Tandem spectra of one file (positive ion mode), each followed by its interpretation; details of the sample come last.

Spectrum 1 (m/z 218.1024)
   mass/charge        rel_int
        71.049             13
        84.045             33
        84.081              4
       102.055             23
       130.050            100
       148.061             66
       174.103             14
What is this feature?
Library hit: CCCC(=O)NC(CCC(=O)O)C(=O)O; C9H15NO5; [M+H]+. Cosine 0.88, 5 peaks. RT = 3.9 min CE 30.
Peak formulas, by exact mass: m/z 71.049 C4H7O+ (*C(=O)CCC); m/z 84.045 C4H6NO+; m/z 102.055 C4H8NO2+; m/z 130.050 C5H8NO3+; m/z 148.061 C5H10NO4+ (*NC(CCC(=O)O)C(=O)O)

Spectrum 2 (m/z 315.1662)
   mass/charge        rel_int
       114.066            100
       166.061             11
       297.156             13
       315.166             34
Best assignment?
Ion C13H23N4O5+, likely [M+H]+ of C13H22N4O5; structure open. (p = 0.86). RT = 3.9 min CE 30.
Peak formulas, by exact mass: m/z 114.066 C4H8N3O+; m/z 166.061 C7H8N3O2+; m/z 297.156 C13H21N4O4+; m/z 315.166 C13H23N4O5+ (precursor)

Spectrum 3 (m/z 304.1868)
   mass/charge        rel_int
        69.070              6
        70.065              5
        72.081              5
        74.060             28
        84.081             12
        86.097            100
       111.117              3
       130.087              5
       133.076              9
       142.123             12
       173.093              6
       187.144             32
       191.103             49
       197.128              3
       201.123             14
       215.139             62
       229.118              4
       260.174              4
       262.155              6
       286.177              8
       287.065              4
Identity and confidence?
Ion C13H26N3O5+, likely [M+H]+ of C13H25N3O5; structure open. Class: Polypeptides. (p = 0.97). RT = 3.9 min CE 30.
Possible structures for C13H25N3O5 [M+H]+ (probability): Ile-Thr-Ala, CCC(C)C(N)C(=O)NC(C(=O)NC(C)C(=O)O)C(C)O, p=0.45; Leu-Thr-Ala, CC(C)CC(N)C(=O)NC(C(=O)NC(C)C(=O)O)C(C)O, p=0.06; none of these, p=0.49
Peak formulas, by exact mass: m/z 69.070 C5H9+; m/z 70.065 C4H8N+; m/z 72.081 C4H10N+; m/z 74.060 C3H8NO+; m/z 84.081 C5H10N+; m/z 86.097 C5H12N+; m/z 130.087 C6H12NO2+; m/z 133.076 C8H9N2+; m/z 142.123 C8H16NO+; m/z 173.093 C7H13N2O3+; m/z 187.144 C9H19N2O2+; m/z 191.103 C7H15N2O4+; m/z 201.123 C9H17N2O3+; m/z 215.139 C10H19N2O3+; m/z 286.177 C13H24N3O4+

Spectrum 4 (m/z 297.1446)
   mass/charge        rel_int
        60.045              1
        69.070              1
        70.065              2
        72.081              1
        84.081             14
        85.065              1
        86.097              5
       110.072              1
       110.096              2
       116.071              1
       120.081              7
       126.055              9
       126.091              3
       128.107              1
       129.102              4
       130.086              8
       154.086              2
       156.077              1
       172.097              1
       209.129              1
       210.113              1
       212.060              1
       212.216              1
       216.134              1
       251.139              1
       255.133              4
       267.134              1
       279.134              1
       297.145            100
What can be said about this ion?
Ion C14H21N2O5+, likely [M+H]+ of C14H20N2O5; structure open. Class: Carboxylic acids and derivatives. (p = 0.92). RT = 3.9 min CE 30.
Possible structures (probability): CC(=O)NC(CCCCn1cc(O)c(=O)cc1C)C(=O)O as [M+H]+ (in silico), p=0.07; CC(=O)NC(CCCC[n+]1cc(O)cc(CO)c1)C(=O)O as [M]+, p=0.04; CC(=O)NC(CCCCn1ccc(=O)c(O)c1C)C(=O)O as [M+H]+ (in silico), p=0.04; none of these, p=0.85
Peak formulas, by exact mass: m/z 60.045 C2H6NO+; m/z 69.070 C5H9+; m/z 70.065 C4H8N+; m/z 72.081 C4H10N+; m/z 84.081 C5H10N+; m/z 85.065 C5H9O+; m/z 86.097 C5H12N+; m/z 110.096 C7H12N+; m/z 116.071 C5H10NO2+; m/z 120.081 C8H10N+; m/z 126.055 C6H8NO2+; m/z 126.091 C7H12NO+; m/z 128.107 C7H14NO+; m/z 129.102 C6H13N2O+; m/z 130.086 C6H12NO2+; m/z 154.086 C8H12NO2+; m/z 172.097 C8H14NO3+; m/z 209.129 C11H17N2O2+; m/z 210.113 C11H16NO3+; m/z 251.139 C13H19N2O3+; m/z 255.133 C12H19N2O4+; m/z 279.134 C14H19N2O4+; m/z 297.145 C14H21N2O5+ (precursor)

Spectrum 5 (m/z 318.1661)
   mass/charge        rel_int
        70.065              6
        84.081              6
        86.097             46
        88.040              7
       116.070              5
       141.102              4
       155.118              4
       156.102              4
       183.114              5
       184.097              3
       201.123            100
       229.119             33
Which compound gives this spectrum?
Ion C13H24N3O6+, likely [M+H]+ of C13H23N3O6; structure open. (p = 0.97). RT = 4.0 min CE 30.
Peak formulas, by exact mass: m/z 70.065 C4H8N+; m/z 84.081 C5H10N+; m/z 86.097 C5H12N+; m/z 88.040 C3H6NO2+; m/z 116.070 C5H10NO2+; m/z 155.118 C8H15N2O+; m/z 156.102 C8H14NO2+; m/z 183.114 C9H15N2O2+; m/z 201.123 C9H17N2O3+; m/z 229.119 C10H17N2O4+

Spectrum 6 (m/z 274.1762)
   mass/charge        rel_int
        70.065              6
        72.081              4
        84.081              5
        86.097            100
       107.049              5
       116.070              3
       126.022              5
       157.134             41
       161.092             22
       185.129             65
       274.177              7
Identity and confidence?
Ion C12H24N3O4+, likely [M+H]+ of C12H23N3O4; structure open. Class: Polypeptides. (p = 0.96). RT = 4.0 min CE 30.
Possible structures for C12H23N3O4 [M+H]+ (probability): Ile-Ala-Ala, CCC(C)C(N)C(=O)NC(C)C(=O)NC(C)C(=O)O, p=0.15; Leu-Ala-Ala, CC(C)CC(N)C(=O)NC(C)C(=O)NC(C)C(=O)O, p=0.11; none of these, p=0.74
Peak formulas, by exact mass: m/z 70.065 C4H8N+; m/z 72.081 C4H10N+; m/z 84.081 C5H10N+; m/z 86.097 C5H12N+; m/z 107.049 C7H7O+; m/z 157.134 C8H17N2O+; m/z 161.092 C6H13N2O3+; m/z 185.129 C9H17N2O2+; m/z 274.177 C12H24N3O4+ (precursor)

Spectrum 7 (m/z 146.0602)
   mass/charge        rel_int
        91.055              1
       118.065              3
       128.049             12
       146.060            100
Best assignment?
Ion formula C9H8NO+; adduct and structure open. (p = 1.00). RT = 4.0 min CE 30.
Peak formulas, by exact mass: m/z 91.055 C7H7+; m/z 118.065 C8H8N+; m/z 128.049 C9H6N+; m/z 146.060 C9H8NO+ (precursor)

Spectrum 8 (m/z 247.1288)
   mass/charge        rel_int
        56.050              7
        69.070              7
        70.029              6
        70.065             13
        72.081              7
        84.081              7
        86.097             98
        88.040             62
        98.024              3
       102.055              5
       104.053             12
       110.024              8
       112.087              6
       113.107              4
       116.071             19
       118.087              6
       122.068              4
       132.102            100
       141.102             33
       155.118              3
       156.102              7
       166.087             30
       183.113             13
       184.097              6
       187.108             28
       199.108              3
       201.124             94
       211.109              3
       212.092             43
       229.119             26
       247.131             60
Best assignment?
[M+H]+ of aspartylleucine (C10H18N2O5); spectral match. CC(C)CC(NC(=O)C(N)CC(=O)O)C(=O)O Regioisomers cannot be ruled out by MS2. Compound class: Carboxylic acids and derivatives. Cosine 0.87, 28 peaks. RT = 4.0 min CE 30.
Peak formulas, by exact mass: m/z 56.050 C3H6N+; m/z 69.070 C5H9+; m/z 70.029 C3H4NO+; m/z 70.065 C4H8N+; m/z 72.081 C4H10N+; m/z 84.081 C5H10N+; m/z 86.097 C5H12N+; m/z 88.040 C3H6NO2+; m/z 98.024 C4H4NO2+; m/z 110.024 C5H4NO2+; m/z 113.107 C6H13N2+; m/z 116.071 C5H10NO2+; m/z 132.102 C6H14NO2+; m/z 141.102 C7H13N2O+; m/z 155.118 C8H15N2O+; m/z 156.102 C8H14NO2+; m/z 166.087 C9H12NO2+; m/z 183.113 C9H15N2O2+; m/z 184.097 C9H14NO3+; m/z 187.108 C8H15N2O3+; m/z 201.124 C9H17N2O3+; m/z 212.092 C10H14NO4+; m/z 229.119 C10H17N2O4+; m/z 247.131 C10H19N2O5+ (precursor)

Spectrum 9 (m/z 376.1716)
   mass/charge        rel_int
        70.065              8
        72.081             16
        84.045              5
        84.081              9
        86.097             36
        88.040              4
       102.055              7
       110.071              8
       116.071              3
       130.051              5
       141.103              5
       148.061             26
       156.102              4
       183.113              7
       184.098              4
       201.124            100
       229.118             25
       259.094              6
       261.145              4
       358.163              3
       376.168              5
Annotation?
Ion C15H26N3O8+, likely [M+H]+ of C15H25N3O8; structure open. (p = 0.96). RT = 4.0 min CE 30.
Possible structures for C15H25N3O8 [M+H]+ (probability): Asp-Ile-Glu, CCC(C)C(NC(=O)C(N)CC(=O)O)C(=O)NC(CCC(=O)O)C(=O)O, p=0.07; Asp-Leu-Glu, CC(C)CC(NC(=O)C(N)CC(=O)O)C(=O)NC(CCC(=O)O)C(=O)O, p=0.05; none of these, p=0.88
Peak formulas, by exact mass: m/z 70.065 C4H8N+; m/z 72.081 C4H10N+; m/z 84.045 C4H6NO+; m/z 84.081 C5H10N+; m/z 86.097 C5H12N+; m/z 102.055 C4H8NO2+; m/z 110.071 C5H8N3+; m/z 130.051 C5H8NO3+; m/z 141.103 C7H13N2O+; m/z 148.061 C5H10NO4+; m/z 156.102 C8H14NO2+; m/z 183.113 C9H15N2O2+; m/z 201.124 C9H17N2O3+; m/z 229.118 C10H17N2O4+; m/z 259.094 C10H15N2O6+; m/z 261.145 C11H21N2O5+; m/z 376.168 C15H26N3O8+ (precursor)

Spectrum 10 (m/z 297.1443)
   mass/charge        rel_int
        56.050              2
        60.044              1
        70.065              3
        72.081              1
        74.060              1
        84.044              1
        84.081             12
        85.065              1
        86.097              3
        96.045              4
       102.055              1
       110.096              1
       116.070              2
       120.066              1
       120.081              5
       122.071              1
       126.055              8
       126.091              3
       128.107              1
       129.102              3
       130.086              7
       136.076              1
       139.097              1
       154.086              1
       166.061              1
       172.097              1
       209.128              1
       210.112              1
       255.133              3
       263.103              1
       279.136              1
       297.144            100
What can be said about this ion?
Ion C14H21N2O5+, likely [M+H]+ of C14H20N2O5; structure open. Class: Carboxylic acids and derivatives. (p = 0.90). RT = 4.0 min CE 30.
Possible structures (probability): CC(=O)NC(CCCCn1ccc(=O)c(O)c1C)C(=O)O as [M+H]+ (in silico), p=0.07; CC(=O)NC(CCCC[n+]1cc(O)cc(CO)c1)C(=O)O as [M]+, p=0.06; CC(=O)NC(CCCCn1cc(O)c(=O)cc1C)C(=O)O as [M+H]+ (in silico), p=0.05; none of these, p=0.82
Peak formulas, by exact mass: m/z 56.050 C3H6N+; m/z 60.044 C2H6NO+; m/z 70.065 C4H8N+; m/z 72.081 C4H10N+; m/z 74.060 C3H8NO+; m/z 84.044 C4H6NO+; m/z 84.081 C5H10N+; m/z 85.065 C5H9O+; m/z 86.097 C5H12N+; m/z 96.045 C5H6NO+; m/z 102.055 C4H8NO2+; m/z 110.096 C7H12N+; m/z 116.070 C5H10NO2+; m/z 120.066 C4H10NO3+; m/z 120.081 C8H10N+; m/z 126.055 C6H8NO2+; m/z 126.091 C7H12NO+; m/z 128.107 C7H14NO+; m/z 129.102 C6H13N2O+; m/z 130.086 C6H12NO2+; m/z 136.076 C8H10NO+; m/z 154.086 C8H12NO2+; m/z 172.097 C8H14NO3+; m/z 209.128 C11H17N2O2+; m/z 210.112 C11H16NO3+; m/z 255.133 C12H19N2O4+; m/z 263.103 C13H15N2O4+; m/z 297.144 C14H21N2O5+ (precursor)

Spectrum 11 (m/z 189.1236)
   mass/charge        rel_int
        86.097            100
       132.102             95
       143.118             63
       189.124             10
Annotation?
Ion C8H17N2O3+, likely [M+H]+ of C8H16N2O3; structure open. Class: Carboxylic acids and derivatives. (p = 0.98). RT = 4.0 min CE 30.
Possible structures for C8H16N2O3 [M+H]+ (probability): Gly-Ile, CCC(C)C(NC(=O)CN)C(=O)O, p=0.16; Gly-Leu, CC(C)CC(NC(=O)CN)C(=O)O, p=0.12; none of these, p=0.72
Peak formulas, by exact mass: m/z 86.097 C5H12N+; m/z 132.102 C6H14NO2+; m/z 143.118 C7H15N2O+; m/z 189.124 C8H17N2O3+ (precursor)

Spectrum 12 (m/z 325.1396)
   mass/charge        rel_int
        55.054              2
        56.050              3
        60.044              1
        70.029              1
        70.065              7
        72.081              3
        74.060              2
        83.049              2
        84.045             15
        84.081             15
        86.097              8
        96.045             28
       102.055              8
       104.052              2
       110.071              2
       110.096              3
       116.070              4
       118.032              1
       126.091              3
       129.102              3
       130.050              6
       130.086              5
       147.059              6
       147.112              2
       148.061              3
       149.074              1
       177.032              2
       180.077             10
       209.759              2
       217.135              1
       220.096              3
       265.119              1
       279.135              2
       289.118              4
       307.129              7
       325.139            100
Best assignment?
Best ion formula, uncertain: C15H21N2O6+. (p = 0.78). RT = 4.0 min CE 30.
Peak formulas, by exact mass: m/z 55.054 C4H7+; m/z 56.050 C3H6N+; m/z 60.044 C2H6NO+; m/z 70.029 C3H4NO+; m/z 70.065 C4H8N+; m/z 72.081 C4H10N+; m/z 74.060 C3H8NO+; m/z 83.049 C5H7O+; m/z 84.045 C4H6NO+; m/z 84.081 C5H10N+; m/z 86.097 C5H12N+; m/z 96.045 C5H6NO+; m/z 102.055 C4H8NO2+; m/z 110.096 C7H12N+; m/z 116.070 C5H10NO2+; m/z 126.091 C7H12NO+; m/z 129.102 C6H13N2O+; m/z 130.050 C5H8NO3+; m/z 130.086 C6H12NO2+; m/z 147.112 C6H15N2O2+; m/z 265.119 C13H17N2O4+; m/z 279.135 C14H19N2O4+; m/z 289.118 C15H17N2O4+; m/z 307.129 C15H19N2O5+; m/z 325.139 C15H21N2O6+ (precursor)

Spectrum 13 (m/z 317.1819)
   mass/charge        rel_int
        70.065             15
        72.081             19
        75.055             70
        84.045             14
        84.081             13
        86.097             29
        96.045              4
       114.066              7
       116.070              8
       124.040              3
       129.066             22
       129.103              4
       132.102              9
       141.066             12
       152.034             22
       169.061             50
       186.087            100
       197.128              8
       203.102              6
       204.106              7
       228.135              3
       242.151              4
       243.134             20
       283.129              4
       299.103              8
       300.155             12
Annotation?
Ion C13H25N4O5+, likely [M+H]+ of C13H24N4O5; structure open. Class: Carboxylic acids and derivatives. (p = 0.97). RT = 4.0 min CE 30.
Possible structures for C13H24N4O5 [M+H]+ (probability): Gly-Gln-Leu, CC(C)CC(NC(=O)C(CCC(N)=O)NC(=O)CN)C(=O)O, p=0.24; Gly-Gln-Ile, CCC(C)C(NC(=O)C(CCC(N)=O)NC(=O)CN)C(=O)O, p=0.04; none of these, p=0.72
Peak formulas, by exact mass: m/z 70.065 C4H8N+; m/z 72.081 C4H10N+; m/z 75.055 C2H7N2O+; m/z 84.045 C4H6NO+; m/z 84.081 C5H10N+; m/z 86.097 C5H12N+; m/z 114.066 C4H8N3O+; m/z 116.070 C5H10NO2+; m/z 129.066 C5H9N2O2+; m/z 129.103 C6H13N2O+; m/z 132.102 C6H14NO2+; m/z 141.066 C6H9N2O2+; m/z 152.034 C7H6NO3+; m/z 169.061 C7H9N2O3+; m/z 186.087 C7H12N3O3+; m/z 197.128 C10H17N2O2+; m/z 203.102 C8H15N2O4+; m/z 242.151 C11H20N3O3+; m/z 243.134 C11H19N2O4+; m/z 300.155 C13H22N3O5+

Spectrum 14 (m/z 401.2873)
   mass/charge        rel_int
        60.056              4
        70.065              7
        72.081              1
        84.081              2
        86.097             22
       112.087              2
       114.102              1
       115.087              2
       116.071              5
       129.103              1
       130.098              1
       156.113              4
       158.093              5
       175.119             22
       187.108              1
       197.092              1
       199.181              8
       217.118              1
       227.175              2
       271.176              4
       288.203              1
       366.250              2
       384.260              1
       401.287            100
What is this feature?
isoleucylleucylarginine, CCC(C)C(N)C(=O)NC(CC(C)C)C(=O)NC(CCCN=C(N)N)C(=O)O or a close isomer (C18H36N6O4, [M+H]+). Class: Polypeptides. (p = 0.98). RT = 4.0 min CE 30.
Possible structures for C18H36N6O4 [M+H]+ (probability): leucylleucylarginine, CC(C)CC(N)C(=O)NC(CC(C)C)C(=O)NC(CCCN=C(N)N)C(=O)O, p=0.30; isoleucylleucylarginine, CCC(C)C(N)C(=O)NC(CC(C)C)C(=O)NC(CCCN=C(N)N)C(=O)O, p=0.04; leucylisoleucylarginine, CCC(C)C(NC(=O)C(N)CC(C)C)C(=O)NC(CCCN=C(N)N)C(=O)O, p=0.03; none of these, p=0.63
Peak formulas, by exact mass: m/z 70.065 C4H8N+; m/z 72.081 C4H10N+; m/z 84.081 C5H10N+; m/z 86.097 C5H12N+; m/z 112.087 C5H10N3+; m/z 115.087 C5H11N2O+; m/z 116.071 C5H10NO2+; m/z 130.098 C5H12N3O+; m/z 156.113 C7H14N3O+; m/z 158.093 C6H12N3O2+; m/z 175.119 C6H15N4O2+; m/z 199.181 C11H23N2O+; m/z 227.175 C12H23N2O2+; m/z 271.176 C12H23N4O3+; m/z 288.203 C12H26N5O3+; m/z 366.250 C18H32N5O3+; m/z 384.260 C18H34N5O4+; m/z 401.287 C18H37N6O4+ (precursor)

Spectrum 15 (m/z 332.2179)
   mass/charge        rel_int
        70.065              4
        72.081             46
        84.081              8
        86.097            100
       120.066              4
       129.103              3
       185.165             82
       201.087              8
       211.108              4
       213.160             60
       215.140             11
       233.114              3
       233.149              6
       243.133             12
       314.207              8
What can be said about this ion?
Ion C15H30N3O5+, likely [M+H]+ of C15H29N3O5; structure open. (p = 0.97). RT = 4.0 min CE 30.
Possible structures for C15H29N3O5 [M+H]+ (probability): Leu-Val-Thr, CC(C)CC(N)C(=O)NC(C(=O)NC(C(=O)O)C(C)O)C(C)C, p=0.09; Ile-Val-Thr, CCC(C)C(N)C(=O)NC(C(=O)NC(C(=O)O)C(C)O)C(C)C, p=0.03; none of these, p=0.88
Peak formulas, by exact mass: m/z 70.065 C4H8N+; m/z 72.081 C4H10N+; m/z 84.081 C5H10N+; m/z 86.097 C5H12N+; m/z 185.165 C10H21N2O+; m/z 201.087 C8H13N2O4+; m/z 213.160 C11H21N2O2+; m/z 215.140 C10H19N2O3+; m/z 233.149 C10H21N2O4+; m/z 243.133 C11H19N2O4+; m/z 314.207 C15H28N3O4+

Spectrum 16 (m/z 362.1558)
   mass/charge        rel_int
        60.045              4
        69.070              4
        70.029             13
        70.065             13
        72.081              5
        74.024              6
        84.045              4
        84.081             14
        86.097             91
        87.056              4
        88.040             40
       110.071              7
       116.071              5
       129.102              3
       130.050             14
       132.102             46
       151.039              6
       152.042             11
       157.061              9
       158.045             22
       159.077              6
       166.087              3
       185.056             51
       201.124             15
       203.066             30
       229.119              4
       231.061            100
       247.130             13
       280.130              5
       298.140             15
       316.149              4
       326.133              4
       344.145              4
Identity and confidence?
Ion C14H24N3O8+, likely [M+H]+ of C14H23N3O8; structure open. Class: Polypeptides. (p = 0.98). RT = 4.0 min CE 30.
Possible structures for C14H23N3O8 [M+H]+ (probability): Asp-Asp-Leu, CC(C)CC(NC(=O)C(CC(=O)O)NC(=O)C(N)CC(=O)O)C(=O)O, p=0.07; Asp-Asp-Ile, CCC(C)C(NC(=O)C(CC(=O)O)NC(=O)C(N)CC(=O)O)C(=O)O, p=0.07; none of these, p=0.86
Peak formulas, by exact mass: m/z 69.070 C5H9+; m/z 70.029 C3H4NO+; m/z 70.065 C4H8N+; m/z 72.081 C4H10N+; m/z 74.024 C2H4NO2+; m/z 84.045 C4H6NO+; m/z 84.081 C5H10N+; m/z 86.097 C5H12N+; m/z 88.040 C3H6NO2+; m/z 110.071 C5H8N3+; m/z 116.071 C5H10NO2+; m/z 130.050 C5H8NO3+; m/z 132.102 C6H14NO2+; m/z 151.039 C8H7O3+; m/z 157.061 C6H9N2O3+; m/z 158.045 C6H8NO4+; m/z 159.077 C6H11N2O3+; m/z 185.056 C7H9N2O4+; m/z 201.124 C9H17N2O3+; m/z 203.066 C7H11N2O5+; m/z 231.061 C8H11N2O6+; m/z 247.130 C10H19N2O5+; m/z 280.130 C13H18N3O4+; m/z 298.140 C13H20N3O5+; m/z 344.145 C14H22N3O7+

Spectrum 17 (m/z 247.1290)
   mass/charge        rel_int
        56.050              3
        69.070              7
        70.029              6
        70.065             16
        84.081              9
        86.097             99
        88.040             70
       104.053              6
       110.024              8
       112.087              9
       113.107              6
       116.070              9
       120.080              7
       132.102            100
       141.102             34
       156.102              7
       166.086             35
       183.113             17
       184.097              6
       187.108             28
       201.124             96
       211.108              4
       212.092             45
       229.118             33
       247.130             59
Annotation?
[M+H]+, C10H18N2O5, C(=O)(NC(CC(C)C)C(=O)O)C(N)CC(=O)O, aspartylleucine [level 2] Stereochemistry is not determined. (Carboxylic acids and derivatives). RT = 4.1 min CE 30.
Peak formulas, by exact mass: m/z 56.050 C3H6N+; m/z 69.070 C5H9+; m/z 70.029 C3H4NO+; m/z 70.065 C4H8N+; m/z 84.081 C5H10N+; m/z 86.097 C5H12N+; m/z 88.040 C3H6NO2+; m/z 110.024 C5H4NO2+; m/z 113.107 C6H13N2+; m/z 116.070 C5H10NO2+; m/z 120.080 C8H10N+; m/z 132.102 C6H14NO2+; m/z 141.102 C7H13N2O+; m/z 156.102 C8H14NO2+; m/z 166.086 C9H12NO2+; m/z 183.113 C9H15N2O2+; m/z 184.097 C9H14NO3+; m/z 187.108 C8H15N2O3+; m/z 201.124 C9H17N2O3+; m/z 212.092 C10H14NO4+; m/z 229.118 C10H17N2O4+; m/z 247.130 C10H19N2O5+ (precursor)

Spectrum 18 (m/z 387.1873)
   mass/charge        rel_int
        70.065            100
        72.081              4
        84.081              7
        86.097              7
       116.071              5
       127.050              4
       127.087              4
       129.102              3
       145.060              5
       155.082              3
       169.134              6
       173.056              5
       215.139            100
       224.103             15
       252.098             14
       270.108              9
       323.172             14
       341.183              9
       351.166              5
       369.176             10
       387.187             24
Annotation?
Ion C16H27N4O7+, likely [M+H]+ of C16H26N4O7; structure open. Class: Polypeptides. (p = 0.99). RT = 4.1 min CE 30.
Possible structures for C16H26N4O7 [M+H]+ (probability): CC(C)C(NC(=O)C1CCCN1C(=O)CNC(=O)C(N)CC(=O)O)C(=O)O (in silico), p=0.19; none of these, p=0.81
Peak formulas, by exact mass: m/z 70.065 C4H8N+; m/z 72.081 C4H10N+; m/z 84.081 C5H10N+; m/z 86.097 C5H12N+; m/z 116.071 C5H10NO2+; m/z 145.060 C5H9N2O3+; m/z 169.134 C9H17N2O+; m/z 173.056 C6H9N2O4+; m/z 215.139 C10H19N2O3+; m/z 224.103 C10H14N3O3+; m/z 252.098 C11H14N3O4+; m/z 270.108 C11H16N3O5+; m/z 323.172 C15H23N4O4+; m/z 341.183 C15H25N4O5+; m/z 351.166 C16H23N4O5+; m/z 369.176 C16H25N4O6+; m/z 387.187 C16H27N4O7+ (precursor)

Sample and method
Acquired on: Thermo Q Exactive Orbitrap
Sample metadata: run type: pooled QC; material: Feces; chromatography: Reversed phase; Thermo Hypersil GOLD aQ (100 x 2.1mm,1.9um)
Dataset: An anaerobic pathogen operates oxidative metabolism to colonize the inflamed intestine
